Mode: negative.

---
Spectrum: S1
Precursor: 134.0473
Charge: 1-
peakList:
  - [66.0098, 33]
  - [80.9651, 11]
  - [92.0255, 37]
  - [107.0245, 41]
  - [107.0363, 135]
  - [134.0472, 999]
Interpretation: Likely formula C5H5N5 ([M-H]-, ion C5H4N5-). RT = 1.8 min Energy setting: 33.
Structure candidates for C5H5N5 [M-H]-, most likely first: Adenine, Nc1nc[nH]c2ncnc1-2 0.38 | other 0.62
Annotated peaks: 92.0255 = C4H2N3- (loss of CH2N2) | 107.0363 = C4H3N4- (loss of HCN) | 134.0472 = C5H4N5- (precursor)

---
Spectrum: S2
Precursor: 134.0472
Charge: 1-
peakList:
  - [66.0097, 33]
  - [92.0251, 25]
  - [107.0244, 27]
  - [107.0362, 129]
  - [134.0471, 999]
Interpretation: Likely formula C5H5N5 ([M-H]-, ion C5H4N5-). RT = 1.6 min Energy setting: 33.
Structure candidates for C5H5N5 [M-H]-, most likely first: Adenine, Nc1nc[nH]c2ncnc1-2 0.38 | other 0.62
Annotated peaks: 92.0251 = C4H2N3- (loss of CH2N2) | 107.0362 = C4H3N4- (loss of HCN) | 134.0471 = C5H4N5- (precursor)

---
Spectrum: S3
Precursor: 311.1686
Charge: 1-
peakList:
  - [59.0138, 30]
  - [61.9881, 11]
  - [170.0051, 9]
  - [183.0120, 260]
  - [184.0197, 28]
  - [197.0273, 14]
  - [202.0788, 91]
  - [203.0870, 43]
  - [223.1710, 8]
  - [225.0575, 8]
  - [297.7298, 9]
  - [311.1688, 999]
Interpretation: Likely formula C17H28O3S ([M-H]-, ion C17H27O3S-). Likely class: Benzene and substituted derivatives. RT = 1.6 min Energy setting: 33.
Structure candidates for C17H28O3S [M-H]-, most likely first: 4-undecan-3-ylbenzenesulfonic acid, CCCCCCCCC(CC)c1ccc(S(=O)(=O)O)cc1 0.06 | C11-LAS, CCCCCCC(CCCC)c1ccc(S(=O)(=O)O)cc1 0.06 | 4-undecan-2-ylbenzenesulfonic acid, CCCCCCCCCC(C)c1ccc(S(=O)(=O)O)cc1 0.05 | 4-undecan-6-ylbenzenesulfonic acid, CCCCCC(CCCCC)c1ccc(S(=O)(=O)O)cc1 0.04 | 4-undecan-4-ylbenzenesulfonic acid, CCCCCCCC(CCC)c1ccc(S(=O)(=O)O)cc1 (in silico) 0.03 | other 0.76
Annotated peaks: 59.0138 = C2H3O2- | 183.0120 = C8H7O3S- | 184.0197 = C8H8O3S-• | 197.0273 = C9H9O3S- | 311.1688 = C17H27O3S- (precursor)

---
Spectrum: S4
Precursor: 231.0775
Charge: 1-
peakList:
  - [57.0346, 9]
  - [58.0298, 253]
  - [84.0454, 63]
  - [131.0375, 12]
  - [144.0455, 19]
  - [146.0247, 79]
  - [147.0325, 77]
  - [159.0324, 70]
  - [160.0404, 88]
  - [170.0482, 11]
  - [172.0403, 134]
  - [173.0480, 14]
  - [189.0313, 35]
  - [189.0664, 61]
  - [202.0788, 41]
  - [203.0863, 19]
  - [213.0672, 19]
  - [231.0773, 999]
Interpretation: Likely formula C12H12N2O3 ([M-H]-, ion C12H11N2O3-). RT = 1.7 min Energy setting: 33.
Annotated peaks: 58.0298 = C2H4NO- | 84.0454 = C4H6NO- | 144.0455 = C9H6NO- (loss of C3H5NO2) | 147.0325 = C8H5NO2-• | 159.0324 = C9H5NO2-• | 160.0404 = C9H6NO2- (loss of C3H5NO) | 172.0403 = C10H6NO2- (loss of C2H5NO) | 189.0313 = C9H5N2O3- (loss of C3H6) | 189.0664 = C10H9N2O2- (loss of C2H2O) | 213.0672 = C12H9N2O2- (loss of H2O) | 231.0773 = C12H11N2O3- (precursor)

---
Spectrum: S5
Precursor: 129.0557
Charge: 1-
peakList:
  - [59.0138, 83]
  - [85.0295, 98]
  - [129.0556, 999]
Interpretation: Ion formula C6H9O3-; adduct and structure open. RT = 1.3 min Energy setting: 33.
Annotated peaks: 59.0138 = C2H3O2- (loss of C4H6O) | 85.0295 = C4H5O2- (loss of C2H4O) | 129.0556 = C6H9O3- (precursor)

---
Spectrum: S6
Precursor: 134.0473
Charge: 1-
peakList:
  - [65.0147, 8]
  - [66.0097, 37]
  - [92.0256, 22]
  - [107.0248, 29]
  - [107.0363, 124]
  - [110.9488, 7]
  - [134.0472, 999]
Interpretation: Likely formula C5H5N5 ([M-H]-, ion C5H4N5-). RT = 1.5 min Energy setting: 33.
Structure candidates for C5H5N5 [M-H]-, most likely first: Adenine, Nc1nc[nH]c2ncnc1-2 0.38 | other 0.62
Annotated peaks: 65.0147 = C3HN2- (loss of C2H3N3) | 92.0256 = C4H2N3- (loss of CH2N2) | 107.0363 = C4H3N4- (loss of HCN) | 134.0472 = C5H4N5- (precursor)

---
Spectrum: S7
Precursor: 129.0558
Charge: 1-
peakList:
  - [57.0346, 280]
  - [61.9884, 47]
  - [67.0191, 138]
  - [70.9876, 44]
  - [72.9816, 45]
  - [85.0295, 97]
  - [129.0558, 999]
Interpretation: Ion formula C6H9O3-; adduct and structure open. RT = 1.4 min Energy setting: 33.
Annotated peaks: 57.0346 = C3H5O- (loss of C3H4O2) | 67.0191 = C4H3O- (loss of C2H6O2) | 85.0295 = C4H5O2- (loss of C2H4O) | 129.0558 = C6H9O3- (precursor)

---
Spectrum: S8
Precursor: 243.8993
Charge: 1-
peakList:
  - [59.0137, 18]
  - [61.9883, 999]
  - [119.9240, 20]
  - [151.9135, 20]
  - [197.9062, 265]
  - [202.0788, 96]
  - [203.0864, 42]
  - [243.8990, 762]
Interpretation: Not annotated. RT = 1.3 min Energy setting: 33.

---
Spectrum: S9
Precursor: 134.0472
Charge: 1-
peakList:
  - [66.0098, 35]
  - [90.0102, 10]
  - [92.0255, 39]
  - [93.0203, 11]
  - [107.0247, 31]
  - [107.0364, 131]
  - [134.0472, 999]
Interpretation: Likely formula C5H5N5 ([M-H]-, ion C5H4N5-). RT = 1.6 min Energy setting: 33.
Structure candidates for C5H5N5 [M-H]-, most likely first: Adenine, Nc1nc[nH]c2ncnc1-2 0.38 | other 0.62
Annotated peaks: 90.0102 = C4N3- (loss of CH4N2) | 92.0255 = C4H2N3- (loss of CH2N2) | 107.0364 = C4H3N4- (loss of HCN) | 134.0472 = C5H4N5- (precursor)

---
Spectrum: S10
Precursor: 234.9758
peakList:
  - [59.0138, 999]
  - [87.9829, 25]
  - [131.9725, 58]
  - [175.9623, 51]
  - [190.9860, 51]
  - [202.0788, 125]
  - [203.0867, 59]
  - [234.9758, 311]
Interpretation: Not annotated. RT = 1.5 min Energy setting: 33.

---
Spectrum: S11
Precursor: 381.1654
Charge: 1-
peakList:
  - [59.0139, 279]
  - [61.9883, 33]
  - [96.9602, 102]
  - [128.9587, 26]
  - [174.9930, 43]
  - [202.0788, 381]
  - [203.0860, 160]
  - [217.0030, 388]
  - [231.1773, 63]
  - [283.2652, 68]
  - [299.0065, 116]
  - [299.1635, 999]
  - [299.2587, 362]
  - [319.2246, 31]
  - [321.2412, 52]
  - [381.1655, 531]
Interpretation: No confident match or formula. RT = 1.3 min Energy setting: 33.

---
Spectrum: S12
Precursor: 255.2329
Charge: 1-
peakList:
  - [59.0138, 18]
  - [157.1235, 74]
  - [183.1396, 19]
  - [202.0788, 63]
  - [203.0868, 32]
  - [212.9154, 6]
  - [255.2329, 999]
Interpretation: Ion formula C16H31O2-; adduct and structure open. Likely class: Fatty Acyls. Possibly formed in the source. RT = 1.3 min Energy setting: 33.
Annotated peaks: 59.0138 = C2H3O2- | 157.1235 = C9H17O2- (loss of C7H14) | 183.1396 = C11H19O2- (loss of C5H12) | 255.2329 = C16H31O2- (precursor)

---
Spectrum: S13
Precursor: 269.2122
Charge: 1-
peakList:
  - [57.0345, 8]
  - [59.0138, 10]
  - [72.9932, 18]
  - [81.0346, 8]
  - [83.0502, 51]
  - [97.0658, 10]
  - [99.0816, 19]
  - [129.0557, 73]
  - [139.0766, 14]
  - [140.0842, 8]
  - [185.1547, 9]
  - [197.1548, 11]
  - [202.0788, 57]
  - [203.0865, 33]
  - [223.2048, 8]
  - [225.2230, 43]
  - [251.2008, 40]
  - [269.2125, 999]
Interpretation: Ion formula C16H29O3-; adduct and structure open. Likely class: Fatty Acyls. RT = 1.4 min Energy setting: 33.
Annotated peaks: 57.0345 = C3H5O- | 59.0138 = C2H3O2- | 72.9932 = C2HO3- | 81.0346 = C5H5O- | 83.0502 = C5H7O- | 97.0658 = C6H9O- | 99.0816 = C6H11O- | 129.0557 = C6H9O3- | 139.0766 = C8H11O2- | 185.1547 = C11H21O2- (loss of C5H8O) | 197.1548 = C12H21O2- (loss of C4H8O) | 225.2230 = C15H29O- (loss of CO2) | 251.2008 = C16H27O2- (loss of H2O) | 269.2125 = C16H29O3- (precursor)

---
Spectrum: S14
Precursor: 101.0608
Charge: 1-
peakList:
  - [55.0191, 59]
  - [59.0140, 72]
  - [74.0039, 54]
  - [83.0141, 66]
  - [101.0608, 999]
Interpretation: Likely formula C5H10O2 ([M-H]-, ion C5H9O2-). RT = 1.8 min Energy setting: 33.
Structure candidates for C5H10O2 [M-H]-, most likely first: Pivalic acid, CC(C)(C)C(=O)O 0.18 | Ethyl propionate, CCOC(=O)CC 0.09 | 2-methylbutanoate, CCC(C)C(=O)O 0.09 | isovalerate, CC(C)CC(=O)O 0.04 | other 0.60
Annotated peaks: 55.0191 = C3H3O- (loss of C2H6O) | 59.0140 = C2H3O2- (loss of C3H6) | 101.0608 = C5H9O2- (precursor)

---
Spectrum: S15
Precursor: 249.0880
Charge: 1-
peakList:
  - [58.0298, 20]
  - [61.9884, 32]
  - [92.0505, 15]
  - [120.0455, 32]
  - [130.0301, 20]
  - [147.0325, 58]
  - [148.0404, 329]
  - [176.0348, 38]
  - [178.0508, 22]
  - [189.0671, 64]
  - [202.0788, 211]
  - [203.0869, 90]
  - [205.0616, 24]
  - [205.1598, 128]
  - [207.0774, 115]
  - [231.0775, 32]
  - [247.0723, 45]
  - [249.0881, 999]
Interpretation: Ion formula C12H13N2O4-; adduct and structure open. RT = 1.8 min Energy setting: 33.
Annotated peaks: 58.0298 = C2H4NO- | 92.0505 = C6H6N- | 120.0455 = C7H6NO- | 147.0325 = C8H5NO2-• | 148.0404 = C8H6NO2- | 176.0348 = C9H6NO3- (loss of C3H7NO) | 178.0508 = C9H8NO3- (loss of C3H5NO) | 189.0671 = C10H9N2O2- (loss of C2H4O2) | 205.0616 = C10H9N2O3- (loss of C2H4O) | 207.0774 = C10H11N2O3- (loss of C2H2O) | 231.0775 = C12H11N2O3- (loss of H2O) | 249.0881 = C12H13N2O4- (precursor)

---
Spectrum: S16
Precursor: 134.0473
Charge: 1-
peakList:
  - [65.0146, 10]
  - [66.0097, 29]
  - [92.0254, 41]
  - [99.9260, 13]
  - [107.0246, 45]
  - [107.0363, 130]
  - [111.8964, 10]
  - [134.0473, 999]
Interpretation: Likely formula C5H5N5 ([M-H]-, ion C5H4N5-). RT = 1.4 min Energy setting: 33.
Structure candidates for C5H5N5 [M-H]-, most likely first: Adenine, Nc1nc[nH]c2ncnc1-2 0.37 | other 0.63
Annotated peaks: 65.0146 = C3HN2- (loss of C2H3N3) | 92.0254 = C4H2N3- (loss of CH2N2) | 107.0363 = C4H3N4- (loss of HCN) | 134.0473 = C5H4N5- (precursor)

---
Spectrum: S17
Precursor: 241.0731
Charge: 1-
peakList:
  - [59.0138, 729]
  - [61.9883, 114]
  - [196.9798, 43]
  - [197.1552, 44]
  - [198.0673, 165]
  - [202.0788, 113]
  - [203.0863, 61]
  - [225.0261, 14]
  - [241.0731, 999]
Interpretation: Ion formula C12H9N4O2-; adduct and structure open. Likely class: Pteridines and derivatives. RT = 1.7 min Energy setting: 33.
Annotated peaks: 59.0138 = C2H3O2- | 198.0673 = C11H8N3O- (loss of HNCO) | 241.0731 = C12H9N4O2- (precursor)

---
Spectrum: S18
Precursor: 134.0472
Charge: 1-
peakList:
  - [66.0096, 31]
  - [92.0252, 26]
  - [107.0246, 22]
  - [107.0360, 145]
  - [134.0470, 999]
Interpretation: Likely formula C5H5N5 ([M-H]-, ion C5H4N5-). RT = 1.3 min Energy setting: 33.
Structure candidates for C5H5N5 [M-H]-, most likely first: Adenine, Nc1nc[nH]c2ncnc1-2 0.38 | other 0.62
Annotated peaks: 92.0252 = C4H2N3- (loss of CH2N2) | 107.0360 = C4H3N4- (loss of HCN) | 134.0470 = C5H4N5- (precursor)

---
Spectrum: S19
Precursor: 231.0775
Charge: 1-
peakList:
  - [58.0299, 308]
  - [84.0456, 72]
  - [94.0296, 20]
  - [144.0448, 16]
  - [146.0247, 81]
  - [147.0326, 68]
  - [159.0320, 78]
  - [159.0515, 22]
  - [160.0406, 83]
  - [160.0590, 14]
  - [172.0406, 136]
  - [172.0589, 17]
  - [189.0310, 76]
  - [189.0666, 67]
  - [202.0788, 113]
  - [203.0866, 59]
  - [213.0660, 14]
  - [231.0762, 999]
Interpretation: Likely formula C12H12N2O3 ([M-H]-, ion C12H11N2O3-). RT = 1.8 min Energy setting: 33.
Annotated peaks: 58.0299 = C2H4NO- | 84.0456 = C4H6NO- | 94.0296 = C5H4NO- | 144.0448 = C9H6NO- (loss of C3H5NO2) | 147.0326 = C8H5NO2-• | 159.0320 = C9H5NO2-• | 160.0406 = C9H6NO2- (loss of C3H5NO) | 172.0406 = C10H6NO2- (loss of C2H5NO) | 189.0310 = C9H5N2O3- (loss of C3H6) | 189.0666 = C10H9N2O2- (loss of C2H2O) | 213.0660 = C12H9N2O2- (loss of H2O) | 231.0762 = C12H11N2O3- (precursor)

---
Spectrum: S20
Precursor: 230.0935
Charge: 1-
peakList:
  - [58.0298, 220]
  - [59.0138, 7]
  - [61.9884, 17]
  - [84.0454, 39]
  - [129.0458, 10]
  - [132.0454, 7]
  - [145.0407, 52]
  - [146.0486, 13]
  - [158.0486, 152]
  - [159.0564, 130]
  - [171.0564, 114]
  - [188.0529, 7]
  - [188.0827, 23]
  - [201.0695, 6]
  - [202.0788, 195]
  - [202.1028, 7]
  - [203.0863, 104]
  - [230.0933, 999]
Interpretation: Likely formula C12H13N3O2 ([M-H]-, ion C12H12N3O2-). RT = 1.8 min Energy setting: 33.
Structure candidates for C12H13N3O2 [M-H]-, most likely first: CC(=O)NCCc1c[nH]c2ccc(N=O)cc12 (in silico) 0.09 | CC(=O)NC1Cc2cccc3[nH]c(=O)n(c23)C1 0.04 | other 0.87
Annotated peaks: 58.0298 = C2H4NO- | 84.0454 = C4H6NO- | 129.0458 = C8H5N2- | 145.0407 = C8H5N2O- (loss of C4H7NO) | 158.0486 = C9H6N2O-• | 159.0564 = C9H7N2O- (loss of C3H5NO) | 171.0564 = C10H7N2O- (loss of C2H5NO) | 188.0827 = C10H10N3O- (loss of C2H2O) | 230.0933 = C12H12N3O2- (precursor)

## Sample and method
Acquired on: Thermo Orbitrap Exploris 120
Run details: run type: pooled QC; material: Colon; chromatography: HILIC; ACQUITY UPLC BEH Amide (150 x 2.1 mm, 1.7 μm)
Study: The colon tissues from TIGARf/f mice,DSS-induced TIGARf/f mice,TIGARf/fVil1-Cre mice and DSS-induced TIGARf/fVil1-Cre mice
